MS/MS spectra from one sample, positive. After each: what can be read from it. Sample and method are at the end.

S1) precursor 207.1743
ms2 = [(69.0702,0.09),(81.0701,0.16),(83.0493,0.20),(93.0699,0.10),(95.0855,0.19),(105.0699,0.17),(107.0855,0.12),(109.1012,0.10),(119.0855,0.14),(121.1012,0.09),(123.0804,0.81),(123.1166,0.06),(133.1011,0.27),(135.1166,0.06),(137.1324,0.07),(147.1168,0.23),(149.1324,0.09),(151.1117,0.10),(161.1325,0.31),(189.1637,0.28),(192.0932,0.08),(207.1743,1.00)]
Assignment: Ion formula C14H23O+; adduct and structure open. tR 362 s.
Assigned peaks: 69.0702 C5H9+; 81.0701 C6H9+; 83.0493 C5H7O+; 93.0699 C7H9+; 95.0855 C7H11+; 105.0699 C8H9+; 107.0855 C8H11+; 109.1012 C8H13+ (loss of C6H10O); 119.0855 C9H11+ (loss of C5H12O); 123.0804 C8H11O+ (loss of C6H12); 123.1166 C9H15+ (loss of C5H8O); 137.1324 C10H17+ (loss of C4H6O); 149.1324 C11H17+ (loss of C3H6O); 151.1117 C10H15O+ (loss of C4H8); 161.1325 C12H17+ (loss of C2H6O); 189.1637 C14H21+ (loss of H2O); 207.1743 C14H23O+ precursor

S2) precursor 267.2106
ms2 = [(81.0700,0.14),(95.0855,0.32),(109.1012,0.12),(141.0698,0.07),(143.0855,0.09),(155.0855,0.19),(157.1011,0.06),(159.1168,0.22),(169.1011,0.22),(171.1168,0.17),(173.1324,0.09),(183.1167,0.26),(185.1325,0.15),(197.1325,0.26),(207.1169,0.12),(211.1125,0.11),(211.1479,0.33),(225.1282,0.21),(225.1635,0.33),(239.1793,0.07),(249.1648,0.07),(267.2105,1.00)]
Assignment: Ion formula C20H27+; adduct and structure open. tR 363 s.
Assigned peaks: 81.0700 C6H9+; 95.0855 C7H11+; 109.1012 C8H13+; 141.0698 C11H9+; 143.0855 C11H11+; 155.0855 C12H11+; 169.1011 C13H13+ (loss of C7H14); 183.1167 C14H15+ (loss of C6H12); 185.1325 C14H17+ (loss of C6H10); 197.1325 C15H17+ (loss of C5H10); 211.1479 C16H19+ (loss of C4H8); 225.1635 C17H21+ (loss of C3H6); 239.1793 C18H23+ (loss of C2H4); 267.2105 C20H27+ precursor

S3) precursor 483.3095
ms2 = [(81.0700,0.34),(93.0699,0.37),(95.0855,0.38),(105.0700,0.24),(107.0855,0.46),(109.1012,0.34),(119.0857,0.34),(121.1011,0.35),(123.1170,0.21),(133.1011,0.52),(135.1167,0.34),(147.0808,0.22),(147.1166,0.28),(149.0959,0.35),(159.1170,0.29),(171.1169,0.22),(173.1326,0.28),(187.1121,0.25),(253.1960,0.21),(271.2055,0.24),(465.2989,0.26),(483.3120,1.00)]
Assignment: Ion C30H43O5+; neutral C30H42O5, RDBE 10; structure open. tR 367 s.
Assigned peaks: 81.0700 C6H9+; 93.0699 C7H9+; 95.0855 C7H11+; 105.0700 C8H9+; 107.0855 C8H11+; 109.1012 C8H13+; 119.0857 C9H11+; 123.1170 C9H15+; 147.0808 C10H11O+; 149.0959 C10H13O+; 187.1121 C13H15O+; 271.2055 C19H27O+; 465.2989 C30H41O4+ (loss of H2O); 483.3120 C30H43O5+ precursor

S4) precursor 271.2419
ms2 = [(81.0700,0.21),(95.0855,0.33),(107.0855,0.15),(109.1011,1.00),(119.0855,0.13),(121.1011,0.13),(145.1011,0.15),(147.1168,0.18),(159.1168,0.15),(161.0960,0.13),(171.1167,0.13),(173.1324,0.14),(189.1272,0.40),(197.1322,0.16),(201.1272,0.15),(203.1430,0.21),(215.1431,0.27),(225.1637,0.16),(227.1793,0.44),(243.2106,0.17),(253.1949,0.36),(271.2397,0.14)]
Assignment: Ion formula C20H31+; adduct and structure open. tR 370 s.
Assigned peaks: 81.0700 C6H9+; 95.0855 C7H11+; 107.0855 C8H11+; 109.1011 C8H13+; 119.0855 C9H11+; 227.1793 C17H23+ (loss of C3H8); 243.2106 C18H27+ (loss of C2H4); 271.2397 C20H31+ precursor

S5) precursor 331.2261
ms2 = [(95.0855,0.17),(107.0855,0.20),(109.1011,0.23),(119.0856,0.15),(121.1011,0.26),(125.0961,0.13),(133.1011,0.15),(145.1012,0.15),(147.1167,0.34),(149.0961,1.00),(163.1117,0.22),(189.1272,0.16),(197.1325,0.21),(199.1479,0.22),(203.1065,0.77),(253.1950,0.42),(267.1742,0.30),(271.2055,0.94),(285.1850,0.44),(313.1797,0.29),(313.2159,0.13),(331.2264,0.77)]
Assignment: Ion formula C21H31O3+; adduct and structure open. Another ion of the same compound would help confirm this. tR 370 s.
Assigned peaks: 95.0855 C7H11+; 107.0855 C8H11+; 109.1011 C8H13+; 119.0856 C9H11+; 125.0961 C8H13O+; 149.0961 C10H13O+; 163.1117 C11H15O+; 189.1272 C13H17O+; 197.1325 C15H17+; 199.1479 C15H19+; 203.1065 C13H15O2+; 253.1950 C19H25+ (loss of C2H6O3); 267.1742 C19H23O+ (loss of C2H8O2); 271.2055 C19H27O+ (loss of C2H4O2); 285.1850 C19H25O2+ (loss of C2H6O); 313.2159 C21H29O2+ (loss of H2O); 331.2264 C21H31O3+ precursor

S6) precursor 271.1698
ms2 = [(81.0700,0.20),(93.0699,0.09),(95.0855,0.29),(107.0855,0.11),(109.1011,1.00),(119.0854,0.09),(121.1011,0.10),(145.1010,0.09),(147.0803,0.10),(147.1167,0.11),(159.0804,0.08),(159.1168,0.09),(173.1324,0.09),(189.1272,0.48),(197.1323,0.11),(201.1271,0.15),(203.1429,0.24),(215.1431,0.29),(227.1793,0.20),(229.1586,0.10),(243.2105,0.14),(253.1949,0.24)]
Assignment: Ion formula C18H23O2+; adduct and structure open. tR 370 s.
Ranked candidates for C18H22O2 [M+H]+: Cc1cc(C(C)c2cc(C)c(O)c(C)c2)cc(C)c1O 11%; something else 89%
Assigned peaks: 81.0700 C6H9+; 93.0699 C7H9+; 95.0855 C7H11+; 107.0855 C8H11+; 109.1011 C8H13+; 119.0854 C9H11+; 147.0803 C10H11O+; 159.0804 C11H11O+; 189.1272 C13H17O+ (loss of C5H6O); 197.1323 C15H17+ (loss of C3H6O2); 201.1271 C14H17O+ (loss of C4H6O); 203.1429 C14H19O+ (loss of C4H4O); 215.1431 C15H19O+ (loss of C3H4O); 227.1793 C17H23+ (loss of CO2); 229.1586 C16H21O+ (loss of C2H2O)

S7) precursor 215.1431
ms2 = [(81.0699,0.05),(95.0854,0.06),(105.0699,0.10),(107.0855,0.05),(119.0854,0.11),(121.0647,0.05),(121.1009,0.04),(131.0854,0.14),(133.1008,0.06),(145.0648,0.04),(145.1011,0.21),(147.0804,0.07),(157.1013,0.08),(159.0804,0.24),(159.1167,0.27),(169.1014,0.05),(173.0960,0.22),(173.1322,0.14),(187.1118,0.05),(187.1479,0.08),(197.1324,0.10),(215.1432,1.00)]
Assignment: Ion formula C15H19O+; adduct and structure open. Likely class: Prenol lipids. Co-elutes with S6, which gives this ion as a fragment: possibly formed in the source. tR 372 s.
Assigned peaks: 81.0699 C6H9+; 95.0854 C7H11+; 105.0699 C8H9+; 107.0855 C8H11+; 119.0854 C9H11+ (loss of C6H8O); 121.0647 C8H9O+ (loss of C7H10); 145.0648 C10H9O+ (loss of C5H10); 147.0804 C10H11O+ (loss of C5H8); 159.0804 C11H11O+ (loss of C4H8); 169.1014 C13H13+ (loss of C2H6O); 173.0960 C12H13O+ (loss of C3H6); 187.1118 C13H15O+ (loss of C2H4); 187.1479 C14H19+ (loss of CO); 197.1324 C15H17+ (loss of H2O); 215.1432 C15H19O+ precursor

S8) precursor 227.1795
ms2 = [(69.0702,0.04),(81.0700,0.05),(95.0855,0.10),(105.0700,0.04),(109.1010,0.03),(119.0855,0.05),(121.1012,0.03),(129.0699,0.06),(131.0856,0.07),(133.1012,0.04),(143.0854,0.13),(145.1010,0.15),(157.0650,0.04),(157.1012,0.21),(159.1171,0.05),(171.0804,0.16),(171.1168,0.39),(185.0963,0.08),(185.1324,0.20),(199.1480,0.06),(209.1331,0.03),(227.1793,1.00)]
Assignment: Ion formula C17H23+; adduct and structure open. tR 372 s.
Assigned peaks: 69.0702 C5H9+; 81.0700 C6H9+; 95.0855 C7H11+; 105.0700 C8H9+; 109.1010 C8H13+; 119.0855 C9H11+; 129.0699 C10H9+ (loss of C7H14); 143.0854 C11H11+ (loss of C6H12); 185.1324 C14H17+ (loss of C3H6); 199.1480 C15H19+ (loss of C2H4); 227.1793 C17H23+ precursor

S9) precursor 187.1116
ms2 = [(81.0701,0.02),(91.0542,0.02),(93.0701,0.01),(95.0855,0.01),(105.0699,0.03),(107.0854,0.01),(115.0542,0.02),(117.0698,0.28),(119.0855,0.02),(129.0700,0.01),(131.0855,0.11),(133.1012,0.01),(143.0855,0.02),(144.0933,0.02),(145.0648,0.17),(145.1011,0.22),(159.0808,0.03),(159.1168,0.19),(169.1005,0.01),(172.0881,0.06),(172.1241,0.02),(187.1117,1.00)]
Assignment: Ion formula C13H15O+; adduct and structure open. May be an in-source fragment. tR 373 s.
Assigned peaks: 81.0701 C6H9+; 91.0542 C7H7+ (loss of C6H8O); 95.0855 C7H11+ (loss of C6H4O); 105.0699 C8H9+ (loss of C5H6O); 115.0542 C9H7+ (loss of C4H8O); 117.0698 C9H9+ (loss of C4H6O); 119.0855 C9H11+ (loss of C4H4O); 129.0700 C10H9+ (loss of C3H6O); 143.0855 C11H11+ (loss of C2H4O); 145.0648 C10H9O+ (loss of C3H6); 159.0808 C11H11O+ (loss of C2H4); 169.1005 C13H13+ (loss of H2O); 172.0881 C12H12O+•; 187.1117 C13H15O+ precursor

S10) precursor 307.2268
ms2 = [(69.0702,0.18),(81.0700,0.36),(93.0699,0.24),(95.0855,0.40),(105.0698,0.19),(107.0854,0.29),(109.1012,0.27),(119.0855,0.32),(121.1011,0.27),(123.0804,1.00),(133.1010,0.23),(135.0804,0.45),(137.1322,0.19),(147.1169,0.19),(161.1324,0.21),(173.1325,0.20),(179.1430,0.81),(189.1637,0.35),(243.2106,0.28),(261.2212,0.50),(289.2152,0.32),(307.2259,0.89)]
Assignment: Ion formula C19H31O3+; adduct and structure open. tR 375 s.
Assigned peaks: 69.0702 C5H9+; 81.0700 C6H9+; 93.0699 C7H9+; 95.0855 C7H11+; 105.0698 C8H9+; 107.0854 C8H11+; 109.1012 C8H13+; 119.0855 C9H11+; 123.0804 C8H11O+; 135.0804 C9H11O+; 137.1322 C10H17+; 161.1324 C12H17+; 179.1430 C12H19O+; 189.1637 C14H21+; 243.2106 C18H27+ (loss of CH2O2 + H2O); 261.2212 C18H29O+ (loss of CH2O2); 289.2152 C19H29O2+ (loss of H2O); 307.2259 C19H31O3+ precursor

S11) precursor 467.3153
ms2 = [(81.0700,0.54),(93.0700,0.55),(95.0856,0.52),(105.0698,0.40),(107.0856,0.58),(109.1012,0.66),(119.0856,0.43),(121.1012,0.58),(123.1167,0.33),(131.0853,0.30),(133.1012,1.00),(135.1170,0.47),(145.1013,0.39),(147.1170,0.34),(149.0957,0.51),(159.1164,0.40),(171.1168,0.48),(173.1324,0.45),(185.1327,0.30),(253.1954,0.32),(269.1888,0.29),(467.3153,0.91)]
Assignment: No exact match. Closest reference: enoxolone, CC1(C(=O)O)CCC2(C)CCC3(C)C(=CC(=O)C4C5(C)CCC(O)C(C)(C)C5CCC43C)C2C1 ([M+H-H2O]+ 453.3363), shifted by +13.9793 (+O -H2). That gives C30H43O4+. Treat the relationship as a lead only. tR 376 s.
Assigned peaks: 81.0700 C6H9+; 93.0700 C7H9+; 95.0856 C7H11+; 105.0698 C8H9+; 107.0856 C8H11+; 109.1012 C8H13+; 119.0856 C9H11+; 123.1167 C9H15+; 149.0957 C10H13O+; 185.1327 C14H17+; 467.3153 C30H43O4+ precursor

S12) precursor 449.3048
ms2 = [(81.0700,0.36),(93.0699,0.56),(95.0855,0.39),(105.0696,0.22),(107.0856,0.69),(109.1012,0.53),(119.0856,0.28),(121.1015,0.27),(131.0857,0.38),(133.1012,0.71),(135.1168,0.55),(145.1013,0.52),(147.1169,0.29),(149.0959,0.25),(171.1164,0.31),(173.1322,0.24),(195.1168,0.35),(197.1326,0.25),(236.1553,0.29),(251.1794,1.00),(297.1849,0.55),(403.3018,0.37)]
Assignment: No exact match. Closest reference: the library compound, CC(C)=CC1CC(C2CCC3(C)C4=CCC5C(C)(C)C(O)CCC5(C)C4CC(C=O)=C23)C(O)O1 ([M+H-2H2O]+ 433.3101), shifted by +15.9949 (+O). Ion formula C30H41O3+. The link is tentative. tR 377 s.
Assigned peaks: 81.0700 C6H9+; 93.0699 C7H9+; 95.0855 C7H11+; 105.0696 C8H9+; 107.0856 C8H11+; 109.1012 C8H13+; 119.0856 C9H11+; 149.0959 C10H13O+; 195.1168 C15H15+; 197.1326 C15H17+; 251.1794 C19H23+

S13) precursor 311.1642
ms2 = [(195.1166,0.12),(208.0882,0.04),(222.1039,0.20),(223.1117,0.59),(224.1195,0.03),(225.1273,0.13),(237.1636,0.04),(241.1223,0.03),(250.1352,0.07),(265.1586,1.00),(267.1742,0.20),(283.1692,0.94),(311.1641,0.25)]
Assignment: Ion formula C20H23O3+; adduct and structure open. tR 380 s.
Assigned peaks: 195.1166 C15H15+; 222.1039 C16H14O+•; 223.1117 C16H15O+ (loss of C4H8O2); 225.1273 C16H17O+ (loss of C4H6O2); 265.1586 C19H21O+ (loss of CH2O2); 267.1742 C19H23O+ (loss of CO2); 283.1692 C19H23O2+ (loss of CO); 311.1641 C20H23O3+ precursor

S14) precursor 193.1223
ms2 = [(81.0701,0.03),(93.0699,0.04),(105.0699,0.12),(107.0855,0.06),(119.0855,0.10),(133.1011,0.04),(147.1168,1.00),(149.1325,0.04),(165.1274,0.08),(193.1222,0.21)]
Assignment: Ion formula C12H17O2+; adduct and structure open. tR 382 s.
Assigned peaks: 105.0699 C8H9+ (loss of C4H8O2); 107.0855 C8H11+ (loss of C4H6O2); 119.0855 C9H11+ (loss of C3H6O2); 149.1325 C11H17+ (loss of CO2); 165.1274 C11H17O+ (loss of CO); 193.1222 C12H17O2+ precursor

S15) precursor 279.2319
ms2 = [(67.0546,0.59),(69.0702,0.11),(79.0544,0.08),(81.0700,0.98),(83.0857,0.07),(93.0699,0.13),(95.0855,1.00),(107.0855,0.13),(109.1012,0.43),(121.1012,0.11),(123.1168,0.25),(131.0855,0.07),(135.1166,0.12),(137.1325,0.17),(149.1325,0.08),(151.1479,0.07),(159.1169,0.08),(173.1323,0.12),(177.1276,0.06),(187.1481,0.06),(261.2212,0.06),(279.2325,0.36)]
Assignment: Ion formula C18H31O2+; adduct and structure open. tR 383 s.
Assigned peaks: 67.0546 C5H7+; 69.0702 C5H9+; 79.0544 C6H7+; 81.0700 C6H9+; 83.0857 C6H11+; 93.0699 C7H9+; 95.0855 C7H11+; 107.0855 C8H11+; 109.1012 C8H13+; 123.1168 C9H15+; 137.1325 C10H17+; 149.1325 C11H17+; 151.1479 C11H19+; 177.1276 C12H17O+; 261.2212 C18H29O+ (loss of H2O); 279.2325 C18H31O2+ precursor

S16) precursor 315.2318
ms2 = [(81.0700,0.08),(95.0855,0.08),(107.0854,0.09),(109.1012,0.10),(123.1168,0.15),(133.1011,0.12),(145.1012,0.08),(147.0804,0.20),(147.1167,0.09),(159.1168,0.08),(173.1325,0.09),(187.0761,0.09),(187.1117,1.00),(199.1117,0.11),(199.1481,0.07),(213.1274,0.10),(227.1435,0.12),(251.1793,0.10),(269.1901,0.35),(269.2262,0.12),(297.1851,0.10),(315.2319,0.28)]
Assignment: Ion formula C21H31O2+; adduct and structure open. Likely class: Prenol lipids. tR 383 s.
Assigned peaks: 81.0700 C6H9+; 95.0855 C7H11+; 107.0854 C8H11+; 109.1012 C8H13+; 123.1168 C9H15+; 147.0804 C10H11O+; 187.0761 C12H11O2+; 187.1117 C13H15O+; 199.1117 C14H15O+; 199.1481 C15H19+; 213.1274 C15H17O+; 227.1435 C16H19O+ (loss of C5H12O); 251.1793 C19H23+ (loss of C2H8O2); 269.1901 C19H25O+ (loss of C2H6O); 269.2262 C20H29+ (loss of CH2O2); 315.2319 C21H31O2+ precursor

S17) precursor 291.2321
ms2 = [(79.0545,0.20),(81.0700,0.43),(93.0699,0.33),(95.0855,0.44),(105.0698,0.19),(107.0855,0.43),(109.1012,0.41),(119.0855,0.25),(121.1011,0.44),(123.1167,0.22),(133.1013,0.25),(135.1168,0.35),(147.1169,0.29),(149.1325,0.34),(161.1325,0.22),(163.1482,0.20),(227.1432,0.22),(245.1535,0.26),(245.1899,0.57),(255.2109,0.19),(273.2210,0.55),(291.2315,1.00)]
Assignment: Ion formula C19H31O2+; adduct and structure open. tR 385 s.
Assigned peaks: 79.0545 C6H7+; 81.0700 C6H9+; 93.0699 C7H9+; 95.0855 C7H11+; 105.0698 C8H9+; 107.0855 C8H11+; 109.1012 C8H13+; 119.0855 C9H11+; 123.1167 C9H15+; 149.1325 C11H17+; 161.1325 C12H17+; 163.1482 C12H19+; 245.1899 C17H25O+ (loss of C2H6O); 255.2109 C19H27+ (loss of 2 H2O); 273.2210 C19H29O+ (loss of H2O); 291.2315 C19H31O2+ precursor

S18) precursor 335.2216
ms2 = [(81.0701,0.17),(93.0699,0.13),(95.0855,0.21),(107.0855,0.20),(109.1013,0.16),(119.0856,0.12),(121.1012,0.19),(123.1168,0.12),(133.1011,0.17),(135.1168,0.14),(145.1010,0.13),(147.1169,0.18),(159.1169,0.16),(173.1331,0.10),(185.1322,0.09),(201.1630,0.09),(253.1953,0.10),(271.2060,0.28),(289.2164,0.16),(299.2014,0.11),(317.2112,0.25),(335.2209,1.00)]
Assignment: C20H31O4+; most likely C20H30O4 as [M+H]+. No structure assigned. tR 387 s.
Ranked candidates for C20H30O4 [M+H]+: C=CC1(C)CC(O)C2(CCC3C(C)(C(=O)O)CCCC3(C)C2=O)C1 23%; CC1(C(=O)O)CCCC2(C)C3CCC4CC3(CCC12)CC4C(=O)O 10%; Agathic acid, C=C1CCC2C(C)(C(=O)O)CCCC2(C)C1CCC(C)=CC(=O)O 5%; CC12CCC3C4(C)CCCC(C)(C(=O)O)C4CCC3(C1)C(O)C2=O 4%; CC1C(=O)C23CCC4C(C)(C(=O)O)CCCC4(C)C2(O)CCC1C3 4%; something else 54%
Assigned peaks: 81.0701 C6H9+; 93.0699 C7H9+; 95.0855 C7H11+; 107.0855 C8H11+; 109.1013 C8H13+; 119.0856 C9H11+; 123.1168 C9H15+; 185.1322 C14H17+; 201.1630 C15H21+; 253.1953 C19H25+ (loss of CH6O4); 271.2060 C19H27O+ (loss of CH2O2 + H2O); 289.2164 C19H29O2+ (loss of CH2O2); 299.2014 C20H27O2+ (loss of 2 H2O); 317.2112 C20H29O3+ (loss of H2O); 335.2209 C20H31O4+ precursor

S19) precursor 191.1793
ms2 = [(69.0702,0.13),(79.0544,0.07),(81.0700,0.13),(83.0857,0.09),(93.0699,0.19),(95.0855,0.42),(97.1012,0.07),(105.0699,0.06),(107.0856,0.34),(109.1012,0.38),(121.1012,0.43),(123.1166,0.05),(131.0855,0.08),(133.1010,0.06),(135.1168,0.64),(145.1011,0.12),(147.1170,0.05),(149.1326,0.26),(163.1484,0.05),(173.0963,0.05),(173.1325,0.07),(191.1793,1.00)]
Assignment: Ion formula C14H23+; adduct and structure open. tR 390 s.
Assigned peaks: 69.0702 C5H9+; 79.0544 C6H7+; 81.0700 C6H9+; 83.0857 C6H11+; 93.0699 C7H9+ (loss of C7H14); 95.0855 C7H11+ (loss of C7H12); 97.1012 C7H13+ (loss of C7H10); 105.0699 C8H9+ (loss of C6H14); 107.0856 C8H11+ (loss of C6H12); 109.1012 C8H13+ (loss of C6H10); 123.1166 C9H15+ (loss of C5H8); 149.1326 C11H17+ (loss of C3H6); 163.1484 C12H19+ (loss of C2H4); 191.1793 C14H23+ precursor

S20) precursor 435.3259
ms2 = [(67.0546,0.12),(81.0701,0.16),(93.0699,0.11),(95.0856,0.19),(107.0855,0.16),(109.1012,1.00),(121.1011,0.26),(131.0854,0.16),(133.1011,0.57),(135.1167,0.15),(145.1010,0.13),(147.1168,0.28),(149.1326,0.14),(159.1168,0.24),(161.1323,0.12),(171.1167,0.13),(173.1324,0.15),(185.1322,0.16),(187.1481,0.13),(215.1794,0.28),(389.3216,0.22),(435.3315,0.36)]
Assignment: Ion formula C30H43O2+; adduct and structure open. tR 391 s.
Assigned peaks: 67.0546 C5H7+; 81.0701 C6H9+; 93.0699 C7H9+; 95.0856 C7H11+; 107.0855 C8H11+; 109.1012 C8H13+; 149.1326 C11H17+; 161.1323 C12H17+; 185.1322 C14H17+; 187.1481 C14H19+; 215.1794 C16H23+

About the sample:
Source given for the study: environmental samples
MS platform: Q Exactive
Study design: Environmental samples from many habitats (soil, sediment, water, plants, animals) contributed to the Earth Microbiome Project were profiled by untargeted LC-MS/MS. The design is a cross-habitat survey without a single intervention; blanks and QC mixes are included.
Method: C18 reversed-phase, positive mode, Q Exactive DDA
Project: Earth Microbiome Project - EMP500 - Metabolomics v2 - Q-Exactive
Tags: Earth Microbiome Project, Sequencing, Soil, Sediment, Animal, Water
